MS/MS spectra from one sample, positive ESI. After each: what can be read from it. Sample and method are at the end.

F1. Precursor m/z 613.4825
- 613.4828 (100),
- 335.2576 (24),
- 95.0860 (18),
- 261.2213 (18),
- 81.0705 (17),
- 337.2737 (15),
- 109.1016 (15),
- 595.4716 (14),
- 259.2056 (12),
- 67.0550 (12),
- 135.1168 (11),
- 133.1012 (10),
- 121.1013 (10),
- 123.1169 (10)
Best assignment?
Ion formula C39H65O5+; adduct and structure open. Likely class: Glycerolipids. Retention 7.4 min.
Annotated peaks: 613.4828 precursor; 595.4716 C39H63O4+; 337.2737 C21H37O3+; 335.2576 C21H35O3+; 261.2213 C18H29O+; 259.2056 C18H27O+; 135.1168 C10H15+; 133.1012 C10H13+; 123.1169 C9H15+; 121.1013 C9H13+; 109.1016 C8H13+; 95.0860 C7H11+; 81.0705 C6H9+; 67.0550 C5H7+

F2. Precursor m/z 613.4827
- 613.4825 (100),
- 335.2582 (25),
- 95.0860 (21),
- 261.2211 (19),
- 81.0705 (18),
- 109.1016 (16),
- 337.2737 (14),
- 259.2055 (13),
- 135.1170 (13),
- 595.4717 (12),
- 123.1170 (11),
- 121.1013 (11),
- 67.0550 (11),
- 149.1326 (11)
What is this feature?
Ion formula C39H65O5+; adduct and structure open. Likely class: Glycerolipids. Retention 7.2 min.
Annotated peaks: 613.4825 precursor; 595.4717 C39H63O4+; 337.2737 C21H37O3+; 335.2582 C21H35O3+; 261.2211 C18H29O+; 259.2055 C18H27O+; 149.1326 C11H17+; 135.1170 C10H15+; 123.1170 C9H15+; 121.1013 C9H13+; 109.1016 C8H13+; 95.0860 C7H11+; 81.0705 C6H9+; 67.0550 C5H7+

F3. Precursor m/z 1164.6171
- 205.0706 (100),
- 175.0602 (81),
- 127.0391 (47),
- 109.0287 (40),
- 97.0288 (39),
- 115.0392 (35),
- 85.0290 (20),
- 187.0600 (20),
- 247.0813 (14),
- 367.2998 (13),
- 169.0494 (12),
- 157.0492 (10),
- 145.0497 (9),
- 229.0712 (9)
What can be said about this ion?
Likely formula C56H90O24 ([M+NH4]+, ion C56H94NO24+). Retention 7.2 min.
Annotated peaks: 367.2998 C26H39O+; 247.0813 C10H15O7+; 229.0712 C10H13O6+; 205.0706 C8H13O6+; 187.0600 C8H11O5+; 175.0602 C7H11O5+; 169.0494 C8H9O4+; 157.0492 C7H9O4+; 145.0497 C6H9O4+; 127.0391 C6H7O3+; 115.0392 C5H7O3+; 109.0287 C6H5O2+; 97.0288 C5H5O2+; 85.0290 C4H5O2+

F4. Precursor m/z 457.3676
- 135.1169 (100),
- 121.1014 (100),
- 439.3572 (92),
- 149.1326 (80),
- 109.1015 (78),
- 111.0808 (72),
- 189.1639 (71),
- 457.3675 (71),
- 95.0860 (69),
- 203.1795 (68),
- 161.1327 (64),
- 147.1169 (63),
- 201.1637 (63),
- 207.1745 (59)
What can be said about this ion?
Ion formula C30H49O3+; adduct and structure open. Retention 7.2 min.
Annotated peaks: 457.3675 precursor; 439.3572 C30H47O2+; 207.1745 C14H23O+; 203.1795 C15H23+; 201.1637 C15H21+; 189.1639 C14H21+; 161.1327 C12H17+; 149.1326 C11H17+; 147.1169 C11H15+; 135.1169 C10H15+; 121.1014 C9H13+; 111.0808 C7H11O+; 109.1015 C8H13+; 95.0860 C7H11+

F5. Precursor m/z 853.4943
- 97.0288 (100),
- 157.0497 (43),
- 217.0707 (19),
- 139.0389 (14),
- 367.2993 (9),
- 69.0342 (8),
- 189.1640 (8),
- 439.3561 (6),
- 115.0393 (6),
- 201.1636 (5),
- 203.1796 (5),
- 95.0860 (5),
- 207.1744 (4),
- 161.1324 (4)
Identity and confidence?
Ion formula C45H73O15+; adduct and structure open. Likely class: Steroids and steroid derivatives. Retention 7.4 min.
Annotated peaks: 367.2993 C26H39O+; 217.0707 C9H13O6+; 207.1744 C14H23O+; 203.1796 C15H23+; 201.1636 C15H21+; 189.1640 C14H21+; 161.1324 C12H17+; 157.0497 C7H9O4+; 139.0389 C7H7O3+; 115.0393 C5H7O3+; 97.0288 C5H5O2+; 95.0860 C7H11+; 69.0342 C4H5O+

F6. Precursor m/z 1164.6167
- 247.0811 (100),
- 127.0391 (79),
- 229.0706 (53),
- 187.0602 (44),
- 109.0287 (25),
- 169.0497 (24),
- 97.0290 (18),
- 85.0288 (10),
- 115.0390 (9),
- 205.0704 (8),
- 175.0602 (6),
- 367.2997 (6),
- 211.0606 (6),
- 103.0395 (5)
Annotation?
Likely formula C56H90O24 ([M+NH4]+, ion C56H94NO24+). Likely class: Prenol lipids. Retention 7.2 min.
Annotated peaks: 367.2997 C26H39O+; 247.0811 C10H15O7+; 229.0706 C10H13O6+; 211.0606 C10H11O5+; 205.0704 C8H13O6+; 187.0602 C8H11O5+; 175.0602 C7H11O5+; 169.0497 C8H9O4+; 127.0391 C6H7O3+; 115.0390 C5H7O3+; 109.0287 C6H5O2+; 103.0395 C4H7O3+; 97.0290 C5H5O2+; 85.0288 C4H5O2+

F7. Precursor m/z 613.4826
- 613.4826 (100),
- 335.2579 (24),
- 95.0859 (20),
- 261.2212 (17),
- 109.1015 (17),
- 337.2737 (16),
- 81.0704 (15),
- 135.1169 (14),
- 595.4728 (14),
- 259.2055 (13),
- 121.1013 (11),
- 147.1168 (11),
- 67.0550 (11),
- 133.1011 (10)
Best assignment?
Ion formula C39H65O5+; adduct and structure open. Likely class: Glycerolipids. Retention 7.3 min.
Annotated peaks: 613.4826 precursor; 595.4728 C39H63O4+; 337.2737 C21H37O3+; 335.2579 C21H35O3+; 261.2212 C18H29O+; 259.2055 C18H27O+; 147.1168 C11H15+; 135.1169 C10H15+; 133.1011 C10H13+; 121.1013 C9H13+; 109.1015 C8H13+; 95.0859 C7H11+; 81.0704 C6H9+; 67.0550 C5H7+

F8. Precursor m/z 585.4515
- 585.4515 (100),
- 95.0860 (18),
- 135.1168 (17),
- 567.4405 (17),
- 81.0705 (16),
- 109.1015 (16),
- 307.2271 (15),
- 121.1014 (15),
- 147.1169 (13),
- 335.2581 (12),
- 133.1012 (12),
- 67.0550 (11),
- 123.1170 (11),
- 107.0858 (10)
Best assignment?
Ion formula C37H61O5+; adduct and structure open. Retention 7.1 min.
Annotated peaks: 585.4515 precursor; 567.4405 C37H59O4+; 335.2581 C21H35O3+; 307.2271 C19H31O3+; 147.1169 C11H15+; 135.1168 C10H15+; 133.1012 C10H13+; 123.1170 C9H15+; 121.1014 C9H13+; 109.1015 C8H13+; 107.0858 C8H11+; 95.0860 C7H11+; 81.0705 C6H9+; 67.0550 C5H7+

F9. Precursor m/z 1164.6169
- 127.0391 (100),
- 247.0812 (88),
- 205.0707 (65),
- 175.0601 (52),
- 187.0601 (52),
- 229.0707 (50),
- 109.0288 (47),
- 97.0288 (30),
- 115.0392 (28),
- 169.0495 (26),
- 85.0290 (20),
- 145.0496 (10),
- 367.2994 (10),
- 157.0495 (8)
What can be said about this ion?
Likely formula C56H90O24 ([M+NH4]+, ion C56H94NO24+). Likely class: Prenol lipids. Retention 7.2 min.
Annotated peaks: 367.2994 C26H39O+; 247.0812 C10H15O7+; 229.0707 C10H13O6+; 205.0707 C8H13O6+; 187.0601 C8H11O5+; 175.0601 C7H11O5+; 169.0495 C8H9O4+; 157.0495 C7H9O4+; 145.0496 C6H9O4+; 127.0391 C6H7O3+; 115.0392 C5H7O3+; 109.0288 C6H5O2+; 97.0288 C5H5O2+; 85.0290 C4H5O2+

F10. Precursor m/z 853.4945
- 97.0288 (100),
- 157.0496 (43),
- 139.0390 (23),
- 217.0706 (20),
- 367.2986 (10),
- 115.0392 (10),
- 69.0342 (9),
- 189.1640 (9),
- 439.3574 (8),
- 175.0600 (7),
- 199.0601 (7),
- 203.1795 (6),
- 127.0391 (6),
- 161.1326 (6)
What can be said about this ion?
Ion formula C45H73O15+; adduct and structure open. Likely class: Steroids and steroid derivatives. Retention 7.3 min.
Annotated peaks: 439.3574 C30H47O2+; 217.0706 C9H13O6+; 203.1795 C15H23+; 199.0601 C9H11O5+; 189.1640 C14H21+; 175.0600 C7H11O5+; 161.1326 C12H17+; 157.0496 C7H9O4+; 139.0390 C7H7O3+; 127.0391 C6H7O3+; 115.0392 C5H7O3+; 97.0288 C5H5O2+; 69.0342 C4H5O+

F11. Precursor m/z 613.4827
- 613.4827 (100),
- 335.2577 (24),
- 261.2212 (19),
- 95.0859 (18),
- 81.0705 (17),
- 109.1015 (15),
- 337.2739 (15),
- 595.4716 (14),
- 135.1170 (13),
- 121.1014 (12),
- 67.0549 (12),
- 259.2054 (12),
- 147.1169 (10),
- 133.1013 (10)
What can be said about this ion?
Ion formula C39H65O5+; adduct and structure open. Likely class: Glycerolipids. Retention 7.2 min.
Annotated peaks: 613.4827 precursor; 595.4716 C39H63O4+; 337.2739 C21H37O3+; 335.2577 C21H35O3+; 261.2212 C18H29O+; 259.2054 C18H27O+; 147.1169 C11H15+; 135.1170 C10H15+; 133.1013 C10H13+; 121.1014 C9H13+; 109.1015 C8H13+; 95.0859 C7H11+; 81.0705 C6H9+; 67.0549 C5H7+

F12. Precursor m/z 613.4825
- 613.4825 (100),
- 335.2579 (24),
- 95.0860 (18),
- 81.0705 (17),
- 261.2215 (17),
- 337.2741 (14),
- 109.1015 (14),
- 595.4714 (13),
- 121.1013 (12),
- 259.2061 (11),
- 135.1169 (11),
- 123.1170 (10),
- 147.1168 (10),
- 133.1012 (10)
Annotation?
Likely formula C39H64O5 ([M+H]+, ion C39H65O5+). Likely class: Glycerolipids. Retention 7.4 min.
Annotated peaks: 613.4825 precursor; 595.4714 C39H63O4+; 337.2741 C21H37O3+; 335.2579 C21H35O3+; 261.2215 C18H29O+; 259.2061 C18H27O+; 147.1168 C11H15+; 135.1169 C10H15+; 133.1012 C10H13+; 123.1170 C9H15+; 121.1013 C9H13+; 109.1015 C8H13+; 95.0860 C7H11+; 81.0705 C6H9+

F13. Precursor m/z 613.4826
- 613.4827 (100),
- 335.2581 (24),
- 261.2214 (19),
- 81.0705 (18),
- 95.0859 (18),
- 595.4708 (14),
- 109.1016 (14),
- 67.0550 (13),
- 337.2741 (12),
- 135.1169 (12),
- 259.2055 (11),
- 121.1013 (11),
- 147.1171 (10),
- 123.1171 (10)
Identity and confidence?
Likely formula C39H64O5 ([M+H]+, ion C39H65O5+). Likely class: Glycerolipids. Retention 7.2 min.
Annotated peaks: 613.4827 precursor; 337.2741 C21H37O3+; 335.2581 C21H35O3+; 261.2214 C18H29O+; 259.2055 C18H27O+; 147.1171 C11H15+; 135.1169 C10H15+; 123.1171 C9H15+; 121.1013 C9H13+; 109.1016 C8H13+; 95.0859 C7H11+; 81.0705 C6H9+; 67.0550 C5H7+

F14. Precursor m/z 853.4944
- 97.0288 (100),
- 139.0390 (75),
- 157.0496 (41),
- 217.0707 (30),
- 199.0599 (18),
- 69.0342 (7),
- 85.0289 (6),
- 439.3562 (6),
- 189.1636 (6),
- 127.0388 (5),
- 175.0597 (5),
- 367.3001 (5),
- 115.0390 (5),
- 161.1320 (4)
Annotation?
Ion formula C45H73O15+; adduct and structure open. Likely class: Steroids and steroid derivatives. Retention 7.1 min.
Annotated peaks: 439.3562 C30H47O2+; 367.3001 C26H39O+; 217.0707 C9H13O6+; 199.0599 C9H11O5+; 189.1636 C14H21+; 175.0597 C7H11O5+; 157.0496 C7H9O4+; 139.0390 C7H7O3+; 127.0388 C6H7O3+; 115.0390 C5H7O3+; 97.0288 C5H5O2+; 85.0289 C4H5O2+; 69.0342 C4H5O+

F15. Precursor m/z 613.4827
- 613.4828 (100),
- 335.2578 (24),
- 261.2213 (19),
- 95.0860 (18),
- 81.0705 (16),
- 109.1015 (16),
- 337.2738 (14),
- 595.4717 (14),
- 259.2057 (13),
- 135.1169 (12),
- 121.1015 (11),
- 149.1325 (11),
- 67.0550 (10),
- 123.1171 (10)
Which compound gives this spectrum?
Ion formula C39H65O5+; adduct and structure open. Likely class: Glycerolipids. Retention 7.1 min.
Annotated peaks: 613.4828 precursor; 595.4717 C39H63O4+; 337.2738 C21H37O3+; 335.2578 C21H35O3+; 261.2213 C18H29O+; 259.2057 C18H27O+; 149.1325 C11H17+; 135.1169 C10H15+; 123.1171 C9H15+; 121.1015 C9H13+; 109.1015 C8H13+; 95.0860 C7H11+; 81.0705 C6H9+; 67.0550 C5H7+

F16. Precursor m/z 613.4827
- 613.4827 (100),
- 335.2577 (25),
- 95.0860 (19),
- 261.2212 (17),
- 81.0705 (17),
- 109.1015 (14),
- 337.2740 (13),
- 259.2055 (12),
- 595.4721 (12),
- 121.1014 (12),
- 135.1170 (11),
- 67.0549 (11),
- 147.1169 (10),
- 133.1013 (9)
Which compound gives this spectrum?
Ion formula C39H65O5+; adduct and structure open. Likely class: Glycerolipids. Retention 7.2 min.
Annotated peaks: 613.4827 precursor; 595.4721 C39H63O4+; 337.2740 C21H37O3+; 335.2577 C21H35O3+; 261.2212 C18H29O+; 259.2055 C18H27O+; 147.1169 C11H15+; 135.1170 C10H15+; 133.1013 C10H13+; 121.1014 C9H13+; 109.1015 C8H13+; 95.0860 C7H11+; 81.0705 C6H9+; 67.0549 C5H7+

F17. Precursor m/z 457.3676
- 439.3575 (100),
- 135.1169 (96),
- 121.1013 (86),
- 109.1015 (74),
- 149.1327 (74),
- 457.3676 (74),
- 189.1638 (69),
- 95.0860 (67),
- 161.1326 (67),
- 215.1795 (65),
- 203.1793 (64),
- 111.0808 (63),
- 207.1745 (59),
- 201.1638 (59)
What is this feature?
Ion formula C30H49O3+; adduct and structure open. Retention 7.1 min.
Annotated peaks: 457.3676 precursor; 439.3575 C30H47O2+; 215.1795 C16H23+; 207.1745 C14H23O+; 203.1793 C15H23+; 201.1638 C15H21+; 189.1638 C14H21+; 161.1326 C12H17+; 149.1327 C11H17+; 135.1169 C10H15+; 121.1013 C9H13+; 111.0808 C7H11O+; 109.1015 C8H13+; 95.0860 C7H11+

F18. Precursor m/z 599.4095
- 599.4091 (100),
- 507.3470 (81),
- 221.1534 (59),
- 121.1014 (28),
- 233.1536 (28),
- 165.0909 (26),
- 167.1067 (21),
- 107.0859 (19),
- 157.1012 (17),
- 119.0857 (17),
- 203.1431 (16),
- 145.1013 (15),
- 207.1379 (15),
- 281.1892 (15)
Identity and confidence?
Ion formula C40H55O4+; adduct and structure open. Likely class: Prenol lipids. Retention 7.3 min.
Annotated peaks: 599.4091 precursor; 507.3470 C33H47O4+; 281.1892 C20H25O+; 233.1536 C15H21O2+; 221.1534 C14H21O2+; 207.1379 C13H19O2+; 203.1431 C14H19O+; 167.1067 C10H15O2+; 165.0909 C10H13O2+; 157.1012 C12H13+; 145.1013 C11H13+; 121.1014 C9H13+; 119.0857 C9H11+; 107.0859 C8H11+

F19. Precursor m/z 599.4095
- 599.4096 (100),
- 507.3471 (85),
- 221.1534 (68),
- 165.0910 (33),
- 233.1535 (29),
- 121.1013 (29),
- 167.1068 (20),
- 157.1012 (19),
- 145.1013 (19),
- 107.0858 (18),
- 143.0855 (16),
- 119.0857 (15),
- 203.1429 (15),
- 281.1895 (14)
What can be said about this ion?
Ion formula C40H55O4+; adduct and structure open. Likely class: Prenol lipids. Retention 7.3 min.
Annotated peaks: 599.4096 precursor; 507.3471 C33H47O4+; 281.1895 C20H25O+; 233.1535 C15H21O2+; 221.1534 C14H21O2+; 203.1429 C14H19O+; 167.1068 C10H15O2+; 165.0910 C10H13O2+; 157.1012 C12H13+; 145.1013 C11H13+; 143.0855 C11H11+; 121.1013 C9H13+; 119.0857 C9H11+; 107.0858 C8H11+

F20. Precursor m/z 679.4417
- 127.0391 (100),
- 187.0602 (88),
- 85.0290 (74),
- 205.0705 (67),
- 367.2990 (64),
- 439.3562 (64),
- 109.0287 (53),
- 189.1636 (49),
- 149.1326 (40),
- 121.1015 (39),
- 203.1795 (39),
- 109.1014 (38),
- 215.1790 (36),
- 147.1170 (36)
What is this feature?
Ion formula C38H63O10+; adduct and structure open. Retention 7.2 min.
Annotated peaks: 439.3562 C30H47O2+; 367.2990 C26H39O+; 215.1790 C16H23+; 205.0705 C8H13O6+; 203.1795 C15H23+; 189.1636 C14H21+; 187.0602 C8H11O5+; 149.1326 C11H17+; 147.1170 C11H15+; 127.0391 C6H7O3+; 121.1015 C9H13+; 109.1014 C8H13+; 109.0287 C6H5O2+; 85.0290 C4H5O2+

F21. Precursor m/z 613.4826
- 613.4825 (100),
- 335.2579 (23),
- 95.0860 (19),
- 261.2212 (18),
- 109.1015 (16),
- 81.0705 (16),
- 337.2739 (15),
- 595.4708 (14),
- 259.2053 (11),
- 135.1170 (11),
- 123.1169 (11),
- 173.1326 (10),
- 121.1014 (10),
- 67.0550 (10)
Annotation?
Ion formula C39H65O5+; adduct and structure open. Likely class: Glycerolipids. Retention 7.2 min.
Annotated peaks: 613.4825 precursor; 595.4708 C39H63O4+; 337.2739 C21H37O3+; 335.2579 C21H35O3+; 261.2212 C18H29O+; 259.2053 C18H27O+; 173.1326 C13H17+; 135.1170 C10H15+; 123.1169 C9H15+; 121.1014 C9H13+; 109.1015 C8H13+; 95.0860 C7H11+; 81.0705 C6H9+; 67.0550 C5H7+

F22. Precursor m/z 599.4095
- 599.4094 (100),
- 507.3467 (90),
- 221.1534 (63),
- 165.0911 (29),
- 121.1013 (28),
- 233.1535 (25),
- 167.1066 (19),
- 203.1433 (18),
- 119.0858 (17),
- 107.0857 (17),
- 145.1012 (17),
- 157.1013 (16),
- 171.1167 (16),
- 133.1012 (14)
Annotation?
Ion formula C40H55O4+; adduct and structure open. Likely class: Prenol lipids. Retention 7.4 min.
Annotated peaks: 599.4094 precursor; 507.3467 C33H47O4+; 233.1535 C15H21O2+; 221.1534 C14H21O2+; 203.1433 C14H19O+; 171.1167 C13H15+; 167.1066 C10H15O2+; 165.0911 C10H13O2+; 157.1013 C12H13+; 145.1012 C11H13+; 133.1012 C10H13+; 121.1013 C9H13+; 119.0858 C9H11+; 107.0857 C8H11+

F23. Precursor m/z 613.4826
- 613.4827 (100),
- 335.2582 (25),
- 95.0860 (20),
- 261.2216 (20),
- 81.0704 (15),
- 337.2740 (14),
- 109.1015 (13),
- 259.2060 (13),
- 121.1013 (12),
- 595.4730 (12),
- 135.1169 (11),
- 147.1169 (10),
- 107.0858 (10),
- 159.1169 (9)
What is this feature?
Ion formula C39H65O5+; adduct and structure open. Likely class: Glycerolipids. Retention 7.3 min.
Annotated peaks: 613.4827 precursor; 595.4730 C39H63O4+; 337.2740 C21H37O3+; 335.2582 C21H35O3+; 261.2216 C18H29O+; 259.2060 C18H27O+; 159.1169 C12H15+; 147.1169 C11H15+; 135.1169 C10H15+; 121.1013 C9H13+; 109.1015 C8H13+; 107.0858 C8H11+; 95.0860 C7H11+; 81.0704 C6H9+

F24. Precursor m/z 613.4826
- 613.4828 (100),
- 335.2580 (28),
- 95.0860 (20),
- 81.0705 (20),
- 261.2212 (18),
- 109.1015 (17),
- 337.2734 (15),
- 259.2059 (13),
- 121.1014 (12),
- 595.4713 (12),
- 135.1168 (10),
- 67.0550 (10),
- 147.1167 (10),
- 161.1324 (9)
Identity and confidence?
Likely formula C39H64O5 ([M+H]+, ion C39H65O5+). Likely class: Glycerolipids. Retention 7.3 min.
Annotated peaks: 613.4828 precursor; 595.4713 C39H63O4+; 337.2734 C21H37O3+; 335.2580 C21H35O3+; 261.2212 C18H29O+; 259.2059 C18H27O+; 161.1324 C12H17+; 147.1167 C11H15+; 135.1168 C10H15+; 121.1014 C9H13+; 109.1015 C8H13+; 95.0860 C7H11+; 81.0705 C6H9+; 67.0550 C5H7+

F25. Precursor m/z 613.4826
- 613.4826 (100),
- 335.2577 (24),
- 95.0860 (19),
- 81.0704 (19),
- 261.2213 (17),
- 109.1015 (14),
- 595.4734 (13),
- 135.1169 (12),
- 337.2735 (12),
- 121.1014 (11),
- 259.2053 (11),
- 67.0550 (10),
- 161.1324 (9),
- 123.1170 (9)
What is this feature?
Likely formula C39H64O5 ([M+H]+, ion C39H65O5+). Likely class: Glycerolipids. Retention 7.4 min.
Annotated peaks: 613.4826 precursor; 595.4734 C39H63O4+; 337.2735 C21H37O3+; 335.2577 C21H35O3+; 261.2213 C18H29O+; 259.2053 C18H27O+; 161.1324 C12H17+; 135.1169 C10H15+; 123.1170 C9H15+; 121.1014 C9H13+; 109.1015 C8H13+; 95.0860 C7H11+; 81.0704 C6H9+; 67.0550 C5H7+

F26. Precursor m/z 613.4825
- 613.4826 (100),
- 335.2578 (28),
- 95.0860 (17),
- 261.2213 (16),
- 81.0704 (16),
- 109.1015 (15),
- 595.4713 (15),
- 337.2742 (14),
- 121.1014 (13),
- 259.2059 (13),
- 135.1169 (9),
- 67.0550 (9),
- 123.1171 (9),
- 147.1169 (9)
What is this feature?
Ion formula C39H65O5+; adduct and structure open. Likely class: Glycerolipids. Retention 7.3 min.
Annotated peaks: 613.4826 precursor; 595.4713 C39H63O4+; 337.2742 C21H37O3+; 335.2578 C21H35O3+; 261.2213 C18H29O+; 259.2059 C18H27O+; 147.1169 C11H15+; 135.1169 C10H15+; 123.1171 C9H15+; 121.1014 C9H13+; 109.1015 C8H13+; 95.0860 C7H11+; 81.0704 C6H9+; 67.0550 C5H7+

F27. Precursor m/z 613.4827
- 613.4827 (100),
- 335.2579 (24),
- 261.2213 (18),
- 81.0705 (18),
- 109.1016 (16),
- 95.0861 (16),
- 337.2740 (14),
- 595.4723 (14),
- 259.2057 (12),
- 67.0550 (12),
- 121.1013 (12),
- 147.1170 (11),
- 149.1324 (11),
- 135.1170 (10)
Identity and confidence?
Likely formula C39H64O5 ([M+H]+, ion C39H65O5+). Likely class: Glycerolipids. Retention 7.1 min.
Annotated peaks: 613.4827 precursor; 595.4723 C39H63O4+; 337.2740 C21H37O3+; 335.2579 C21H35O3+; 261.2213 C18H29O+; 259.2057 C18H27O+; 149.1324 C11H17+; 147.1170 C11H15+; 135.1170 C10H15+; 121.1013 C9H13+; 109.1016 C8H13+; 95.0861 C7H11+; 81.0705 C6H9+; 67.0550 C5H7+

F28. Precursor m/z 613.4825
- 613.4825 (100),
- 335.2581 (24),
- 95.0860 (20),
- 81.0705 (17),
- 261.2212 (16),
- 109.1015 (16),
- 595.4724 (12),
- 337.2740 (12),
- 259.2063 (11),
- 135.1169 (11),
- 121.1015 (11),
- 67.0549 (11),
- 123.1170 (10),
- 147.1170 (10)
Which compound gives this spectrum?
Likely formula C39H64O5 ([M+H]+, ion C39H65O5+). Likely class: Glycerolipids. Retention 7.4 min.
Annotated peaks: 613.4825 precursor; 595.4724 C39H63O4+; 337.2740 C21H37O3+; 335.2581 C21H35O3+; 261.2212 C18H29O+; 259.2063 C18H27O+; 147.1170 C11H15+; 135.1169 C10H15+; 123.1170 C9H15+; 121.1015 C9H13+; 109.1015 C8H13+; 95.0860 C7H11+; 81.0705 C6H9+; 67.0549 C5H7+

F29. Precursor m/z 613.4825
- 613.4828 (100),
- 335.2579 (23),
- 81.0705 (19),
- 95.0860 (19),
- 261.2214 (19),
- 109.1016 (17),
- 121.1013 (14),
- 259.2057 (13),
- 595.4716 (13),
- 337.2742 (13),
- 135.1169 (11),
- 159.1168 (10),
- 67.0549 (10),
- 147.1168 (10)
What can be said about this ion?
Likely formula C39H64O5 ([M+H]+, ion C39H65O5+). Likely class: Glycerolipids. Retention 7.3 min.
Annotated peaks: 613.4828 precursor; 595.4716 C39H63O4+; 337.2742 C21H37O3+; 335.2579 C21H35O3+; 261.2214 C18H29O+; 259.2057 C18H27O+; 159.1168 C12H15+; 147.1168 C11H15+; 135.1169 C10H15+; 121.1013 C9H13+; 109.1016 C8H13+; 95.0860 C7H11+; 81.0705 C6H9+; 67.0549 C5H7+

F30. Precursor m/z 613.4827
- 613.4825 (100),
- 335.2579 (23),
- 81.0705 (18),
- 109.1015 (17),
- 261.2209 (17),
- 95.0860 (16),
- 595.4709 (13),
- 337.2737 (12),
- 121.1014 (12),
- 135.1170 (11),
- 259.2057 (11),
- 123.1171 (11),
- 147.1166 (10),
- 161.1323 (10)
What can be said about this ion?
Likely formula C39H64O5 ([M+H]+, ion C39H65O5+). Likely class: Glycerolipids. Retention 7.4 min.
Annotated peaks: 613.4825 precursor; 595.4709 C39H63O4+; 337.2737 C21H37O3+; 335.2579 C21H35O3+; 261.2209 C18H29O+; 259.2057 C18H27O+; 161.1323 C12H17+; 147.1166 C11H15+; 135.1170 C10H15+; 123.1171 C9H15+; 121.1014 C9H13+; 109.1015 C8H13+; 95.0860 C7H11+; 81.0705 C6H9+

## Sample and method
Organism: Asplenium musifolium
Acquired on: Orbitrap Fusion
Material: leaf
Setting: botanical garden, adult live plants
Study: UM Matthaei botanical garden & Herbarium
